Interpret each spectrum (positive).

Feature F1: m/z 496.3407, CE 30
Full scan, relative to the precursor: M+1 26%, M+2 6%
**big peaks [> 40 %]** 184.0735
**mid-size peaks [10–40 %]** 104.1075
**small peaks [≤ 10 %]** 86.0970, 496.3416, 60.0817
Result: Ion formula C24H51NO7P+; adduct and structure open. Likely class: Glycerophospholipids. RT = 1.6 min.
Peaks: m/z 496.3416 precursor | m/z 184.0735 C5H15NO4P+ | m/z 104.1075 C5H14NO+ | m/z 86.0970 C5H12N+

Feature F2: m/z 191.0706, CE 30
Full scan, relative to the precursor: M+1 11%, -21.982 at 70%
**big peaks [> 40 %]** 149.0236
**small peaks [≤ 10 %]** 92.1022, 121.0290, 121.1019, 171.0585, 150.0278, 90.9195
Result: Ion formula C11H11O3+; adduct and structure open. RT = 1.4 min.
Peaks: m/z 149.0236 C8H5O3+ (loss of C3H6)

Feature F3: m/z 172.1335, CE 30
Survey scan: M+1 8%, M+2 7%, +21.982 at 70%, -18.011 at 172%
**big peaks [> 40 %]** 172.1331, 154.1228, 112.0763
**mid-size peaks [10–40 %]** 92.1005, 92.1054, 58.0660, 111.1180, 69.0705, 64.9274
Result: Ion formula C9H18NO2+; adduct and structure open. RT = 1.9 min.
Peaks: m/z 172.1331 precursor | m/z 154.1228 C9H16NO+ (loss of H2O) | m/z 112.0763 C6H10NO+ (loss of C3H8O) | m/z 111.1180 C8H15+ (loss of CH3NO2) | m/z 69.0705 C5H9+ | m/z 58.0660 C3H8N+

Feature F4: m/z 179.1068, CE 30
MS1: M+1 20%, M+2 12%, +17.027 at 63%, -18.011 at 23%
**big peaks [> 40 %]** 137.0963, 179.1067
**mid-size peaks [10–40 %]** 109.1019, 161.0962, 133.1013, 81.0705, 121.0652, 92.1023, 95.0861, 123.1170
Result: Ion formula C11H15O2+; adduct and structure open. RT = 2.0 min.
Peaks: m/z 179.1067 precursor | m/z 161.0962 C11H13O+ (loss of H2O) | m/z 137.0963 C9H13O+ (loss of C2H2O) | m/z 133.1013 C10H13+ (loss of CH2O2) | m/z 123.1170 C9H15+ (loss of C2O2) | m/z 121.0652 C8H9O+ (loss of C3H6O) | m/z 109.1019 C8H13+ (loss of C3H2O2) | m/z 95.0861 C7H11+ (loss of C4H4O2) | m/z 81.0705 C6H9+ (loss of C5H6O2)

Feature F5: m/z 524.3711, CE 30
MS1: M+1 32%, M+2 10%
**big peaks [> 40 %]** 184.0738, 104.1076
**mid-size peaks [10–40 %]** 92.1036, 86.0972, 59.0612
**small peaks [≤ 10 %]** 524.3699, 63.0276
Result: Fragments are those of a lysophosphatidylcholine. Mass fits LPC 18:0, C26H54NO7P, as [M+H]+. RT = 1.9 min.
Peaks: m/z 524.3699 precursor | m/z 184.0738 C5H15NO4P+ | m/z 104.1076 C5H14NO+ | m/z 86.0972 C5H12N+

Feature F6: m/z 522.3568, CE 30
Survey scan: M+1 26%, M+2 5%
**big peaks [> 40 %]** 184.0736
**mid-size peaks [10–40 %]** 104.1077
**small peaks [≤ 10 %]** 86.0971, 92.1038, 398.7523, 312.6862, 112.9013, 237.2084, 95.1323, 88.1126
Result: Level 3: LPC 18:1 | C26H52NO7P | [M+H]+. The chain is known only by its carbons and double bonds. RT = 1.7 min.
Peaks: m/z 184.0736 C5H15NO4P+ | m/z 104.1077 C5H14NO+ | m/z 88.1126 C5H14N+ | m/z 86.0971 C5H12N+

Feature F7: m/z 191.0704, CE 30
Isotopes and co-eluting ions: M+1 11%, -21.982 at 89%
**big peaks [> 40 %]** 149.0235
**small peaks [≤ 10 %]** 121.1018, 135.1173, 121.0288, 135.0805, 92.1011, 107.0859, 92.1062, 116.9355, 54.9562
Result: Ion formula C11H11O3+; adduct and structure open. RT = 2.0 min.
Peaks: m/z 149.0235 C8H5O3+ (loss of C3H6)

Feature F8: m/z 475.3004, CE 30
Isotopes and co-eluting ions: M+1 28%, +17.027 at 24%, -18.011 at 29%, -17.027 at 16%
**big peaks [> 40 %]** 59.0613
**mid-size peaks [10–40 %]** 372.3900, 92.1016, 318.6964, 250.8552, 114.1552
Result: Unknown. RT = 1.7 min

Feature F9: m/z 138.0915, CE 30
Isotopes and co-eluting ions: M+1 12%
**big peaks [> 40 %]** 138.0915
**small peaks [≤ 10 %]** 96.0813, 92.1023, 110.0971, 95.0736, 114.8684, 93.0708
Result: Ion formula C8H12NO+; adduct and structure open. RT = 2.0 min.
Peaks: m/z 138.0915 precursor | m/z 110.0971 C7H12N+ (loss of CO) | m/z 96.0813 C6H10N+ (loss of C2H2O) | m/z 93.0708 C7H9+ (loss of CH3NO)

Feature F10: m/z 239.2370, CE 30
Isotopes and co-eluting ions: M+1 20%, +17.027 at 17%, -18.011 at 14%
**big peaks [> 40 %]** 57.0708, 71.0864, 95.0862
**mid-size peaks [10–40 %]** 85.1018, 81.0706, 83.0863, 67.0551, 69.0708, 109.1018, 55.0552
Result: Ion formula C16H31O+; adduct and structure open. Likely class: Fatty Acyls. RT = 2.1 min.
Peaks: m/z 109.1018 C8H13+ | m/z 95.0862 C7H11+ | m/z 85.1018 C6H13+ | m/z 83.0863 C6H11+ | m/z 81.0706 C6H9+ | m/z 71.0864 C5H11+ | m/z 69.0708 C5H9+ | m/z 67.0551 C5H7+ | m/z 57.0708 C4H9+ | m/z 55.0552 C4H7+

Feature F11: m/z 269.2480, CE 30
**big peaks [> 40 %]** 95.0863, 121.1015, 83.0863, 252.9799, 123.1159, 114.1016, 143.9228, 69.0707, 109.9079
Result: Ion formula C17H33O2+; adduct and structure open. RT = 1.7 min.
Possible structures for C17H32O2 [M+H]+ (probability): oxacyclooctadecan-2-one, O=C1CCCCCCCCCCCCCCCCO1: 34% | 9Z-Pentadecenyl acetate, CCCCCC=CCCCCCCCCOC(C)=O: 4% | none of these: 62%
Peaks: m/z 121.1015 C9H13+ | m/z 95.0863 C7H11+ | m/z 83.0863 C6H11+ | m/z 69.0707 C5H9+

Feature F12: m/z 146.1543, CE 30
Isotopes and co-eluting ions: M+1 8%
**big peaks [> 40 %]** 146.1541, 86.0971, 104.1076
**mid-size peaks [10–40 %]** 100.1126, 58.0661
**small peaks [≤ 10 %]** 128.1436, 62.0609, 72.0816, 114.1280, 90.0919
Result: Ion C8H20NO+, likely [M+H]+ of C8H19NO; structure open. Likely class: Organonitrogen compounds. RT = 1.6 min.
Possible structures for C8H19NO [M+H]+ (probability): N-ethyl-N-propylpropan-1-amine oxide, CCC[N+]([O-])(CC)CCC: 31% | CCCC[N+](C)([O-])CCC (in silico): 6% | none of these: 63%
Peaks: m/z 146.1541 precursor | m/z 128.1436 C8H18N+ (loss of H2O) | m/z 114.1280 C7H16N+ (loss of CH4O) | m/z 104.1076 C5H14NO+ (loss of C3H6) | m/z 100.1126 C6H14N+ (loss of C2H6O) | m/z 90.0919 C4H12NO+ (loss of C4H8) | m/z 86.0971 C5H12N+ (loss of C3H8O) | m/z 72.0816 C4H10N+ (loss of C4H10O) | m/z 62.0609 C2H8NO+ (loss of C6H12) | m/z 58.0661 C3H8N+ (loss of C5H12O)

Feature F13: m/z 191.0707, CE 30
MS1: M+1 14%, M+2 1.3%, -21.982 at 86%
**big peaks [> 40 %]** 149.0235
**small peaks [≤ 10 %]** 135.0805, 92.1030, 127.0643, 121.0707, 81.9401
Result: Ion formula C11H11O3+; adduct and structure open. RT = 1.7 min.
Possible structures for C11H12O4 [M+H-H2O]+ (probability): 2-propoxycarbonylbenzoic acid, CCCOC(=O)c1ccccc1C(=O)O: 19% | none of these: 81%
Peaks: m/z 149.0235 C8H5O3+ (loss of C3H6)

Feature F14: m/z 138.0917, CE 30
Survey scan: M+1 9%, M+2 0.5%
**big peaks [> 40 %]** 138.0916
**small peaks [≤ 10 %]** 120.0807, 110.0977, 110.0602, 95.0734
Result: Ion formula C8H12NO+; adduct and structure open. RT = 1.4 min.
Possible structures (probability): 2-methyl-5,6,7,8-tetrahydropyrrolizin-3-one, CC1=CC2CCCN2C1=O as [M+H]+: 14% | Retronecine, OCC1=CCN2CCC(O)C12 as [M+H-H2O]+: 7% | 1,2,4,5,6,7-hexahydroindol-3-one, O=C1CNC2=C1CCCC2 as [M+H]+: 4% | 1,2,3,4,5,6-hexahydro-7H-cyclopenta[b]pyridin-7-one, O=C1CCC2=C1NCCC2 as [M+H]+: 4% | none of these: 71%
Peaks: m/z 138.0916 precursor | m/z 120.0807 C8H10N+ (loss of H2O) | m/z 110.0977 C7H12N+ (loss of CO) | m/z 110.0602 C6H8NO+ (loss of C2H4)

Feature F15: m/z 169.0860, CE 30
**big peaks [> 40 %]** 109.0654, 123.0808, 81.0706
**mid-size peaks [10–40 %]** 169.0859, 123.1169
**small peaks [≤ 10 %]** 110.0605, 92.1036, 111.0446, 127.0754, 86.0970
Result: Ion C9H13O3+, likely [M+H]+ of C9H12O3; structure open. RT = 2.0 min.
Possible structures for C9H12O3 [M+H]+ (probability): 3-methyl-2-(3-oxobutyl)-2H-furan-5-one, CC(=O)CCC1OC(=O)C=C1C: 40% | 3,5-dimethyl-5-(2-oxopropyl)furan-2-one, CC(=O)CC1(C)C=C(C)C(=O)O1: 10% | CC(=O)CCC1=C(C)COC1=O (in silico): 5% | none of these: 45%
Peaks: m/z 169.0859 precursor | m/z 127.0754 C7H11O2+ (loss of C2H2O) | m/z 123.0808 C8H11O+ (loss of CH2O2) | m/z 111.0446 C6H7O2+ (loss of C3H6O) | m/z 109.0654 C7H9O+ (loss of C2H4O2) | m/z 81.0706 C6H9+ (loss of C3H4O3)

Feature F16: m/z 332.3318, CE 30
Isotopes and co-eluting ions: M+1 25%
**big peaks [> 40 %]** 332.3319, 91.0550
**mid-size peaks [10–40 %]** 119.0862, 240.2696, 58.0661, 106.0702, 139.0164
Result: Ion formula probably C23H42N+. RT = 1.4 min.
Peaks: m/z 332.3319 precursor | m/z 240.2696 C16H34N+ (loss of C7H8) | m/z 119.0862 C9H11+ | m/z 91.0550 C7H7+ | m/z 58.0661 C3H8N+

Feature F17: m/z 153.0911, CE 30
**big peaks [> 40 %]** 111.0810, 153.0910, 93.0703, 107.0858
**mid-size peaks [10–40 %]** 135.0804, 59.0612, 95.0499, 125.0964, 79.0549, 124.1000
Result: Ion formula C9H13O2+; adduct and structure open. RT = 2.0 min.
Peaks: m/z 153.0910 precursor | m/z 135.0804 C9H11O+ (loss of H2O) | m/z 125.0964 C8H13O+ (loss of CO) | m/z 111.0810 C7H11O+ (loss of C2H2O) | m/z 107.0858 C8H11+ (loss of CH2O2) | m/z 95.0499 C6H7O+ (loss of C3H6O) | m/z 93.0703 C7H9+ (loss of C2H4O2) | m/z 79.0549 C6H7+ (loss of C3H6O2)

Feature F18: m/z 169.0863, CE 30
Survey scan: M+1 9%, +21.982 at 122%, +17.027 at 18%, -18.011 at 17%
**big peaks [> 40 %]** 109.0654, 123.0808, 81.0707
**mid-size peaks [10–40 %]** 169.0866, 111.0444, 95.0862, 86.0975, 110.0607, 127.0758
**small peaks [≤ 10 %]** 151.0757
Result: Level 4: C9H13O3+. RT = 1.5 min.
Peaks: m/z 169.0866 precursor | m/z 151.0757 C9H11O2+ (loss of H2O) | m/z 127.0758 C7H11O2+ (loss of C2H2O) | m/z 123.0808 C8H11O+ (loss of CH2O2) | m/z 111.0444 C6H7O2+ (loss of C3H6O) | m/z 109.0654 C7H9O+ (loss of C2H4O2) | m/z 95.0862 C7H11+ (loss of C2H2O3) | m/z 81.0707 C6H9+ (loss of C3H4O3)

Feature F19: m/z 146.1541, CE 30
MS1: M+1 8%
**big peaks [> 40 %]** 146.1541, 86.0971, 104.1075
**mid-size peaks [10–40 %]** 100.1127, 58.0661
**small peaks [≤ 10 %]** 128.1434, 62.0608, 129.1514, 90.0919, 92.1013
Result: Ion C8H20NO+, likely [M+H]+ of C8H19NO; structure open. Likely class: Organonitrogen compounds. RT = 2.0 min.
Possible structures for C8H19NO [M+H]+ (probability): N-ethyl-N-propylpropan-1-amine oxide, CCC[N+]([O-])(CC)CCC: 31% | CCCC[N+](C)([O-])CCC (in silico): 6% | none of these: 63%
Peaks: m/z 146.1541 precursor | m/z 128.1434 C8H18N+ (loss of H2O) | m/z 104.1075 C5H14NO+ (loss of C3H6) | m/z 100.1127 C6H14N+ (loss of C2H6O) | m/z 90.0919 C4H12NO+ (loss of C4H8) | m/z 86.0971 C5H12N+ (loss of C3H8O) | m/z 62.0608 C2H8NO+ (loss of C6H12) | m/z 58.0661 C3H8N+ (loss of C5H12O)

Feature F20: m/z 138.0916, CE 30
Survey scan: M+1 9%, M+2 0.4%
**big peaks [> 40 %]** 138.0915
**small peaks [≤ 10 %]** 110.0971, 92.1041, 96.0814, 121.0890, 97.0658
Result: Ion formula C8H12NO+; adduct and structure open. RT = 1.7 min.
Possible structures for C8H11NO [M+H]+ (probability): 4,5-dimethyl-1,3-dihydroazepin-2-one, CC1=C(C)CC(=O)NC=C1: 26% | none of these: 74%
Peaks: m/z 138.0915 precursor | m/z 121.0890 C8H11N+• | m/z 110.0971 C7H12N+ (loss of CO) | m/z 97.0658 C6H9O+ (loss of C2H3N) | m/z 96.0814 C6H10N+ (loss of C2H2O)

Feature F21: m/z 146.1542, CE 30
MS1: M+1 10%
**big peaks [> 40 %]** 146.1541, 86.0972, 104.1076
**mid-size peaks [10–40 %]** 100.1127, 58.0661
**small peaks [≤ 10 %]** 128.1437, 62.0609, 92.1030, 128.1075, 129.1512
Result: Ion C8H20NO+, likely [M+H]+ of C8H19NO; structure open. Likely class: Organonitrogen compounds. RT = 1.4 min.
Possible structures for C8H19NO [M+H]+ (probability): N-ethyl-N-propylpropan-1-amine oxide, CCC[N+]([O-])(CC)CCC: 31% | CCCC[N+](C)([O-])CCC (in silico): 6% | none of these: 63%
Peaks: m/z 146.1541 precursor | m/z 128.1437 C8H18N+ (loss of H2O) | m/z 104.1076 C5H14NO+ (loss of C3H6) | m/z 100.1127 C6H14N+ (loss of C2H6O) | m/z 86.0972 C5H12N+ (loss of C3H8O) | m/z 62.0609 C2H8NO+ (loss of C6H12) | m/z 58.0661 C3H8N+ (loss of C5H12O)

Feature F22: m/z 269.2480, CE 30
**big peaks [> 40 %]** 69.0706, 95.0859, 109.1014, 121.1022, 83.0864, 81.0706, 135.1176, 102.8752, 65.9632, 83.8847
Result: Ion formula C17H33O2+; adduct and structure open. RT = 1.4 min.
Possible structures for C17H32O2 [M+H]+ (probability): 8Z-Pentadecenyl acetate, CCCCCCC=CCCCCCCCOC(C)=O: 5% | 10Z-Pentadecenyl acetate, CCCCC=CCCCCCCCCCOC(C)=O: 5% | 12Z-Pentadecenyl acetate, CCC=CCCCCCCCCCCCOC(C)=O: 5% | 9Z-Pentadecenyl acetate, CCCCCC=CCCCCCCCCOC(C)=O: 5% | none of these: 80%
Peaks: m/z 135.1176 C10H15+ | m/z 121.1022 C9H13+ | m/z 109.1014 C8H13+ | m/z 95.0859 C7H11+ | m/z 83.0864 C6H11+ | m/z 81.0706 C6H9+ | m/z 69.0706 C5H9+

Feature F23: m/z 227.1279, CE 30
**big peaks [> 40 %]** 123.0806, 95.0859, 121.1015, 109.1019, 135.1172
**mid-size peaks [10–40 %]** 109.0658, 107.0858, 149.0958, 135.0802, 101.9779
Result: Ion formula C12H19O4+; adduct and structure open. RT = 2.0 min.
Possible structures for C12H18O4 [M+H]+ (probability): COC(=O)C12C(=O)C(CC1C)C(O)CC2C: 16% | CC(=O)OC(CC1C(C=O)C1(C)C)C(C)=O: 4% | none of these: 80%
Peaks: m/z 135.1172 C10H15+ (loss of C2H4O4) | m/z 135.0802 C9H11O+ (loss of C3H8O3) | m/z 123.0806 C8H11O+ | m/z 121.1015 C9H13+ | m/z 109.1019 C8H13+ | m/z 109.0658 C7H9O+ | m/z 107.0858 C8H11+ | m/z 95.0859 C7H11+

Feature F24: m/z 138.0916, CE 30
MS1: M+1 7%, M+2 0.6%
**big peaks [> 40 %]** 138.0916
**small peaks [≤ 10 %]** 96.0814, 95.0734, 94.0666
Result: Ion formula C8H12NO+; adduct and structure open. RT = 1.5 min.
Peaks: m/z 138.0916 precursor | m/z 96.0814 C6H10N+ (loss of C2H2O) | m/z 94.0666 C6H8N+ (loss of C2H4O)

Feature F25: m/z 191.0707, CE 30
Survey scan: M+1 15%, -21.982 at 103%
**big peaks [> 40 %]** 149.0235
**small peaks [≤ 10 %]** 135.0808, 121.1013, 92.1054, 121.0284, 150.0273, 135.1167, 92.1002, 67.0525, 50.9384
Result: Ion formula C11H11O3+; adduct and structure open. RT = 1.8 min.
Possible structures for C11H12O4 [M+H-H2O]+ (probability): 2-propoxycarbonylbenzoic acid, CCCOC(=O)c1ccccc1C(=O)O: 19% | none of these: 81%
Peaks: m/z 149.0235 C8H5O3+ (loss of C3H6) | m/z 135.0808 C9H11O+ (loss of C2O2)

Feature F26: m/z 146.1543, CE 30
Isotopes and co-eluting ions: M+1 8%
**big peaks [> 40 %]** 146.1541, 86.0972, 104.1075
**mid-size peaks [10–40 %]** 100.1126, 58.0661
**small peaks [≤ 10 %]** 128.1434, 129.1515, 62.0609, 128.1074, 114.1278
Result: Ion C8H20NO+, likely [M+H]+ of C8H19NO; structure open. Likely class: Organonitrogen compounds. RT = 1.7 min.
Possible structures for C8H19NO [M+H]+ (probability): N-ethyl-N-propylpropan-1-amine oxide, CCC[N+]([O-])(CC)CCC: 31% | CCCC[N+](C)([O-])CCC (in silico): 6% | none of these: 63%
Peaks: m/z 146.1541 precursor | m/z 128.1434 C8H18N+ (loss of H2O) | m/z 114.1278 C7H16N+ (loss of CH4O) | m/z 104.1075 C5H14NO+ (loss of C3H6) | m/z 100.1126 C6H14N+ (loss of C2H6O) | m/z 86.0972 C5H12N+ (loss of C3H8O) | m/z 62.0609 C2H8NO+ (loss of C6H12) | m/z 58.0661 C3H8N+ (loss of C5H12O)

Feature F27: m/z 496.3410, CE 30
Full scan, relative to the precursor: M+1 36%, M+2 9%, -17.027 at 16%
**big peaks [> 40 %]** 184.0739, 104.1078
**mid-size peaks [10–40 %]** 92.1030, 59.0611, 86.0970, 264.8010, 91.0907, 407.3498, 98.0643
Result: lysophosphatidylcholine; LPC 16:0; C24H50NO7P; [M+H]+. RT = 1.7 min.
Peaks: m/z 184.0739 C5H15NO4P+ | m/z 104.1078 C5H14NO+ | m/z 86.0970 C5H12N+

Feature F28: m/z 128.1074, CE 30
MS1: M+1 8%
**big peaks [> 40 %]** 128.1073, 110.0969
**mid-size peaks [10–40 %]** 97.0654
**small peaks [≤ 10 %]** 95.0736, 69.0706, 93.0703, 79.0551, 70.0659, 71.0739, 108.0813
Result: Ion formula C7H14NO+; adduct and structure open. RT = 1.7 min.
Peaks: m/z 128.1073 precursor | m/z 110.0969 C7H12N+ (loss of H2O) | m/z 97.0654 C6H9O+ (loss of CH5N) | m/z 93.0703 C7H9+ (loss of H2O + NH3) | m/z 79.0551 C6H7+ (loss of CH7NO) | m/z 69.0706 C5H9+ (loss of C2H5NO)

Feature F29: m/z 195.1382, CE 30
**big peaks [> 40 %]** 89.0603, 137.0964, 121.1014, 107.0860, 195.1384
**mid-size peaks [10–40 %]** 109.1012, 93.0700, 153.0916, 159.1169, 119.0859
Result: Ion C12H19O2+, likely [M+H]+ of C12H18O2; structure open. RT = 2.0 min.
Peaks: m/z 195.1384 precursor | m/z 159.1169 C12H15+ (loss of 2 H2O) | m/z 153.0916 C9H13O2+ (loss of C3H6) | m/z 137.0964 C9H13O+ (loss of C3H6O) | m/z 121.1014 C9H13+ (loss of C3H6O2) | m/z 119.0859 C9H11+ (loss of C3H8O2) | m/z 109.1012 C8H13+ (loss of C4H6O2) | m/z 107.0860 C8H11+ (loss of C4H8O2) | m/z 93.0700 C7H9+

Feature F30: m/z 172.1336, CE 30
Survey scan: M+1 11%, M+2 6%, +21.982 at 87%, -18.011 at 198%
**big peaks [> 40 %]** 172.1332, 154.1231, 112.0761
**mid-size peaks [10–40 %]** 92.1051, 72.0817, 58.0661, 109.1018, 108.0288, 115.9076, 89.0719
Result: Ion formula C9H18NO2+; adduct and structure open. RT = 1.7 min.
Peaks: m/z 172.1332 precursor | m/z 154.1231 C9H16NO+ (loss of H2O) | m/z 112.0761 C6H10NO+ (loss of C3H8O) | m/z 109.1018 C8H13+ (loss of CH5NO2) | m/z 72.0817 C4H10N+ | m/z 58.0661 C3H8N+

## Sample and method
Source: Homo sapiens
MS platform: Thermo Q Exactive Orbitrap
This injection: material: melanoma cells; strain: A375; extract: methanol; method: positive ion mode, C18 reversed phase; chromatography: Reversed phase; Phenomenex Kinetex C18 (30 x 2.1mm,1.7 um)
Data set: Ranolazine induced metabolic rewiring improves melanoma responses to targeted therapy and immunotherapy - lipidomics
